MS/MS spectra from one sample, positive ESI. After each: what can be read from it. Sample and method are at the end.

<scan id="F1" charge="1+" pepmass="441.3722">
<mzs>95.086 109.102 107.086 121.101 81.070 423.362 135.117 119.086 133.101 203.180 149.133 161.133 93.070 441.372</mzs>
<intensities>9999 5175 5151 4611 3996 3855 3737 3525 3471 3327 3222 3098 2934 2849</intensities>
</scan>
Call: Composition C30H49O2+; not identified further. (p = 1.00). Eluted at 12.4 min.

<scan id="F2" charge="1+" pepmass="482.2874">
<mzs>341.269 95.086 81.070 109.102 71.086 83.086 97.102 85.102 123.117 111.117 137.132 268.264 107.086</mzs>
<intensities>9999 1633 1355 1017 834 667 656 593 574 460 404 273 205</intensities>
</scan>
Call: Composition C22H45NO8P+; not identified further. (p = 1.00). Eluted at 12.4 min.

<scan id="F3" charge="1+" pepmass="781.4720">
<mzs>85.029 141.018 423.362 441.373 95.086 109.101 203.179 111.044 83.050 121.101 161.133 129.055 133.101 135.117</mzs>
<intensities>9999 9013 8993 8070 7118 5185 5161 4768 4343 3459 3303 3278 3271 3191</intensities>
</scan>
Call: Likely formula C42H68O13 ([M+H]+, ion C42H69O13+). (p = 0.91). Eluted at 12.4 min.

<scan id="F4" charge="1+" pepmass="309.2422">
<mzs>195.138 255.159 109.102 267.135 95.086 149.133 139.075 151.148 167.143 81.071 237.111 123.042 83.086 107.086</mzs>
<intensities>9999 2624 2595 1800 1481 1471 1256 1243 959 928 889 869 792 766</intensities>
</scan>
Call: Composition C19H33O3+; not identified further. (p = 0.93). Eluted at 12.5 min.

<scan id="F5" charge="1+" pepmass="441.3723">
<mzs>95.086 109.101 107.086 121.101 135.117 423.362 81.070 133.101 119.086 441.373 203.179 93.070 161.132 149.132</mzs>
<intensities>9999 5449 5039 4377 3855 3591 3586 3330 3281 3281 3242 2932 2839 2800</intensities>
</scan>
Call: Composition C30H49O2+; not identified further. Class: Prenol lipids. (p = 1.00). Eluted at 12.8 min.

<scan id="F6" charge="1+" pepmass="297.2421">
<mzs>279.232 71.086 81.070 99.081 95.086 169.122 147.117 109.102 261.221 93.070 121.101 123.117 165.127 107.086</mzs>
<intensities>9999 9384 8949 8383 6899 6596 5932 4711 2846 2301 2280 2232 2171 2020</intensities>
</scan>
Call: Composition C18H33O3+; not identified further. (p = 1.00). Eluted at 12.8 min.

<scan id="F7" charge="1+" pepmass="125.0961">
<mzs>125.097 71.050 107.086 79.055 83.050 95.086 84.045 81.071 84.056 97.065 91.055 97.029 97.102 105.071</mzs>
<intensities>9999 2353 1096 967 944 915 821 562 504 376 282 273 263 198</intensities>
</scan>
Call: Composition C8H13O+; not identified further. (p = 1.00). Eluted at 12.8 min.

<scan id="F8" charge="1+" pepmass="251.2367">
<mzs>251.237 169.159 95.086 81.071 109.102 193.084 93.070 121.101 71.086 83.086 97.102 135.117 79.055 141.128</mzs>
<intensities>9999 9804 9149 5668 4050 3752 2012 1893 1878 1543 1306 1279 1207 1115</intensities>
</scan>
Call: Composition C17H31O+; not identified further. (p = 0.99). Eluted at 12.9 min.

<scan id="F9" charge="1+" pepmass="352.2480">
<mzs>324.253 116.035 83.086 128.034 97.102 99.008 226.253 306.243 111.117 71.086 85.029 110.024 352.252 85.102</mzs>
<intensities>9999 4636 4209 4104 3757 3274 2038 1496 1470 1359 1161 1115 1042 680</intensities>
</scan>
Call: Composition C20H34NO4+; not identified further. (p = 1.00). Eluted at 12.9 min.

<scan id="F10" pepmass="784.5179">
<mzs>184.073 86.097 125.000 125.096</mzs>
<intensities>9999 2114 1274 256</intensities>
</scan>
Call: No confident match or formula. Eluted at 12.9 min.

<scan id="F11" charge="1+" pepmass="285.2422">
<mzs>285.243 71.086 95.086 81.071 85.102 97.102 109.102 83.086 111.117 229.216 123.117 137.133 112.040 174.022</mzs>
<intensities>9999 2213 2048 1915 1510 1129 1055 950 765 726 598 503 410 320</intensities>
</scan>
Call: Composition C17H33O3+; not identified further. (p = 1.00). Eluted at 12.9 min.

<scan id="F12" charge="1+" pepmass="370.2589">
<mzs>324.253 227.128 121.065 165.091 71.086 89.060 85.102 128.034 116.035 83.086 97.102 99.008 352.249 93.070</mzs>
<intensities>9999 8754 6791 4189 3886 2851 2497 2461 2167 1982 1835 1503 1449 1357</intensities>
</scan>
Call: Likely formula C20H35NO5 ([M+H]+, ion C20H36NO5+). (p = 0.96). Eluted at 12.9 min.

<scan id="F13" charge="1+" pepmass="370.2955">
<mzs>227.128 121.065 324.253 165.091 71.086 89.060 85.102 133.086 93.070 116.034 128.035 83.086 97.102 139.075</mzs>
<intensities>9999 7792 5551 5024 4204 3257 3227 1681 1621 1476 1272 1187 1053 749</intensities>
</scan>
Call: Composition C21H40NO4+; not identified further. (p = 1.00). Eluted at 13.0 min.

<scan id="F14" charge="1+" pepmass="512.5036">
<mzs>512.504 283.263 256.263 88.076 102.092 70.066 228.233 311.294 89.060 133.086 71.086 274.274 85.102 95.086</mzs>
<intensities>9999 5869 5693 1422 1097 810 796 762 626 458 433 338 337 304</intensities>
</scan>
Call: Composition C32H66NO3+; not identified further. (p = 0.99). Eluted at 13.1 min.

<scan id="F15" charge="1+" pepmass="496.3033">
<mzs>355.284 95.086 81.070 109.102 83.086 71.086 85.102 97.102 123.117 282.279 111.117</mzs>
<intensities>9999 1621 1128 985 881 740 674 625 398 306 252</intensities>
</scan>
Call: Composition C23H47NO8P+; not identified further. (p = 1.00). Eluted at 13.1 min.

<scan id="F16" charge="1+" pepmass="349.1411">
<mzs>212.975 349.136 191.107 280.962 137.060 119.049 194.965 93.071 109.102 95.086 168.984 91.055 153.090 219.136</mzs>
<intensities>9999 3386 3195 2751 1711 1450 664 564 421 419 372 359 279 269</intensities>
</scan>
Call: No confident match or formula. Eluted at 13.1 min.

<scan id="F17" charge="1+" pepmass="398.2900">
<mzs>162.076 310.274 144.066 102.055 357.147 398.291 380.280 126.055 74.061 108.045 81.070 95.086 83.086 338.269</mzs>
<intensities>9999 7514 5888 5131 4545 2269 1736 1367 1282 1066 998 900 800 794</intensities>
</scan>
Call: Likely formula C22H39NO5 ([M+H]+, ion C22H40NO5+). (p = 0.73). Eluted at 13.2 min.

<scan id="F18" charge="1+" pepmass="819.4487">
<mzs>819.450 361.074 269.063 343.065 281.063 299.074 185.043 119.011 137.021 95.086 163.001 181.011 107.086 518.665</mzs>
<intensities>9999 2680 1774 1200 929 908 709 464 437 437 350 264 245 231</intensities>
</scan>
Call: Likely formula C42H68O14 ([M+Na]+, ion C42H68NaO14+). (p = 0.96). Eluted at 13.2 min.
Chance of each structure for C42H68O14 [M+Na]+: Soyasaponin III, CC1(C)CC(O)C2(C)CCC3(C)C(=CCC4C5(C)CCC(OC6OC(C(=O)O)C(O)C(O)C6OC6OC(CO)C(O)C(O)C6O)C(C)(CO)C5CCC43C)C2C1: 0.47; CC1(C)CCC2(CO)C(O)CC3(C)C(=CCC4C5(C)CCC(OC6OC(C(=O)O)C(O)C(O)C6OC6OC(CO)C(O)C(O)C6O)C(C)(C)C5CCC43C)C2C1: 0.05; CC1(C)CCC2(C(=O)O)CCC3(C)C(CCC4C5(C)CCCC(C)(OC6OC(C(=O)O)C(O)C(O)C6OC6OC(CO)C(O)C(O)C6O)C5CCC43C)C2(C)C1: 0.04; none of these: 0.44

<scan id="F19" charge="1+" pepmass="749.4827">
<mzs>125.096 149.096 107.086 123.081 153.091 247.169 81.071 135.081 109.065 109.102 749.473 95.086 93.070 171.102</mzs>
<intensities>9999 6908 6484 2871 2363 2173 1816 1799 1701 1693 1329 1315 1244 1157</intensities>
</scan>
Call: Composition C42H69O11+; not identified further. (p = 0.96). Eluted at 13.3 min.

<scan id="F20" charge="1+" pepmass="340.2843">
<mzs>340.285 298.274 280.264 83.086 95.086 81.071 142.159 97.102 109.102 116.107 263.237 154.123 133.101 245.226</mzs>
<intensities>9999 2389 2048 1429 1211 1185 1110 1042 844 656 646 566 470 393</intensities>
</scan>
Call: Composition C20H38NO3+; not identified further. (p = 1.00). Eluted at 13.4 min.

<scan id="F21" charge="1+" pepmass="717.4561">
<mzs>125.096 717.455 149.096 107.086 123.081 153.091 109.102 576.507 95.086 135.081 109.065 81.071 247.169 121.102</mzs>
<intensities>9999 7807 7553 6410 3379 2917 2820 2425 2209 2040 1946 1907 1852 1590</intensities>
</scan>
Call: Composition C41H65O10+; not identified further. (p = 0.93). Eluted at 13.4 min.

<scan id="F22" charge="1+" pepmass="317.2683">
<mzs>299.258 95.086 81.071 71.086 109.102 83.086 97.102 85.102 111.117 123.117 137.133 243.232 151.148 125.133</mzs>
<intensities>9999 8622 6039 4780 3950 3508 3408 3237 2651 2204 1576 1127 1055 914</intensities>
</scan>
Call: [M+H]+ of MG 15:0, C18H36O4. (p = 0.97). Eluted at 13.4 min.

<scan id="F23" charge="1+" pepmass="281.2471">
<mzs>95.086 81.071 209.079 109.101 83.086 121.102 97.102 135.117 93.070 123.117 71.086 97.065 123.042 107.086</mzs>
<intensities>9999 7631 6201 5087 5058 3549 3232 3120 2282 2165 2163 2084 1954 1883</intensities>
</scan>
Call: Composition C18H33O2+; not identified further. (p = 1.00). Eluted at 13.4 min.

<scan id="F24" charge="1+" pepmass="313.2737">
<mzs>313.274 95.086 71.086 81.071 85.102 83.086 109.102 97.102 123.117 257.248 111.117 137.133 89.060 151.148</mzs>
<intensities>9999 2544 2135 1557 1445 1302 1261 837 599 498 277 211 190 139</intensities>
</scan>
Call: Composition C19H37O3+; not identified further. Class: Glycerolipids. (p = 1.00). Eluted at 13.8 min.

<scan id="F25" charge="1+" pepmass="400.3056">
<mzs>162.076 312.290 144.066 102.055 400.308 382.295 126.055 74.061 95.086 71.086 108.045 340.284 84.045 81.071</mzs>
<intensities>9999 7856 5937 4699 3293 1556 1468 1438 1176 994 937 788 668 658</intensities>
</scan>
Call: Likely formula C22H41NO5 ([M+H]+, ion C22H42NO5+). (p = 0.71). Eluted at 13.9 min.

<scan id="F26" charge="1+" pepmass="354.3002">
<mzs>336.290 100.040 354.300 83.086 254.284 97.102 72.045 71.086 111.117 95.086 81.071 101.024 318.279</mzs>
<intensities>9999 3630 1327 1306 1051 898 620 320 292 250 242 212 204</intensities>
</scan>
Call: Likely formula C21H39NO3 ([M+H]+, ion C21H40NO3+). Class: Fatty Acyls. (p = 0.80). Eluted at 13.9 min.
Chance of each structure for C21H39NO3 [M+H]+: CCCCCCCCC=CCCCCCCCNC(=O)CCC(=O)O (in silico): 0.20; none of these: 0.80

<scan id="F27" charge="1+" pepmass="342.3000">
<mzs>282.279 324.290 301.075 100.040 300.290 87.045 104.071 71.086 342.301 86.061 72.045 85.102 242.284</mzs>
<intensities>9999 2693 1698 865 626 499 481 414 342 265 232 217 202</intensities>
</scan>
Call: Best ion formula, uncertain: C20H40NO3+. Another ion of the same compound would help confirm this. (p = 0.85). Eluted at 14.2 min.

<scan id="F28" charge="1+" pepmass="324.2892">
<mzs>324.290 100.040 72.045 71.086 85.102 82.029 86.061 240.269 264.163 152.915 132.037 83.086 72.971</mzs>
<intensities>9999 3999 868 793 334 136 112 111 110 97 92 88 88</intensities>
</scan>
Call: Composition C20H38NO2+; not identified further. (p = 0.99). Eluted at 14.4 min.
Chance of each structure: 4-(hexadecylamino)-4-oxobutanoic acid, CCCCCCCCCCCCCCCCNC(=O)CCC(=O)O as [M+H-H2O]+: 0.24; 1-hexadecylpyrrole-2,5-diol, CCCCCCCCCCCCCCCCn1c(O)ccc1O as [M+H]+: 0.05; none of these: 0.71

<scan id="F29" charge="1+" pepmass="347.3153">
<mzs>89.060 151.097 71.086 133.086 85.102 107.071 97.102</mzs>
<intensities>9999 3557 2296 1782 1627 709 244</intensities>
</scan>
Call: Composition C20H43O4+; not identified further. (p = 1.00). Eluted at 14.4 min.

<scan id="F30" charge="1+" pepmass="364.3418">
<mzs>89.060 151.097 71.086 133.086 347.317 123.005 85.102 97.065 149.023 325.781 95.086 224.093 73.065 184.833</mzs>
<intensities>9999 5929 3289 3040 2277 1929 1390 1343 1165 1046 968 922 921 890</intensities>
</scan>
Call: Likely formula C20H42O4 ([M+NH4]+, ion C20H46NO4+). (p = 0.91). Eluted at 14.4 min.
Chance of each structure for C20H42O4 [M+NH4]+: 2-[2-(2-tetradecoxyethoxy)ethoxy]ethanol, CCCCCCCCCCCCCCOCCOCCOCCO: 0.50; none of these: 0.50

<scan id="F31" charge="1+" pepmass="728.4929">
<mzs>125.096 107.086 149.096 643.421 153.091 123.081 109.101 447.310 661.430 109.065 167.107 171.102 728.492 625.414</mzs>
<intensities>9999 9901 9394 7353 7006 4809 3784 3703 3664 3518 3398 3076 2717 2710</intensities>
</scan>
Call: Likely formula C39H66O11 ([M+NH4]+, ion C39H70NO11+). (p = 0.99). Eluted at 14.4 min.
Chance of each structure for C39H66O11 [M+NH4]+: O-Demethylabierixin, CC(=CC(C)C(=O)O)CCC(O)CC1CC(O)C(C)C2(O1)OC(C)(C1CCC(C)(C3OC(C4OC(O)(CO)C(C)CC4C)CC3C)O1)CC2C: 0.05; C=CCOC(=O)C(C)C(OC)C(C)C1OC2(CCC(C)(C3CCC(CC)(C4OC(C5OC(O)(CO)C(C)CC5C)CC4C)O3)O2)CC(O)C1C: 0.04; CC1CC(C)C(O)(CO)OC1C1CC(C)C(C2(C)CCC(C3(C)CC(C)C4(OC(CC5CCC(C)C(C(C)C(=O)O)O5)CC(O)C4C)O3)O2)O1 (in silico): 0.03; none of these: 0.88

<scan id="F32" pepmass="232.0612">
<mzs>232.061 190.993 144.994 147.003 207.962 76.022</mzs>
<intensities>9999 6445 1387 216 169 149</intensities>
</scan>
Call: Unknown. Eluted at 14.5 min.

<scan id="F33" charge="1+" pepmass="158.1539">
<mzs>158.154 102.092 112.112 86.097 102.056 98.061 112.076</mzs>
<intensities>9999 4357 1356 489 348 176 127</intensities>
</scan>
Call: Likely formula C9H19NO ([M+H]+, ion C9H20NO+). (p = 0.95). Eluted at 14.5 min.
Chance of each structure for C9H19NO [M+H]+: N,N-dibutylformamide, CCCCN(C=O)CCCC: 0.12; N-(2-methylpropyl)pentanamide, CCCCC(=O)NCC(C)C: 0.04; none of these: 0.84

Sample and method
Sample origin: Streptomyces clavuligerus
Acquired on: Q Exactive
Genotype: nocE overexpression
Extract: methanol
Dataset: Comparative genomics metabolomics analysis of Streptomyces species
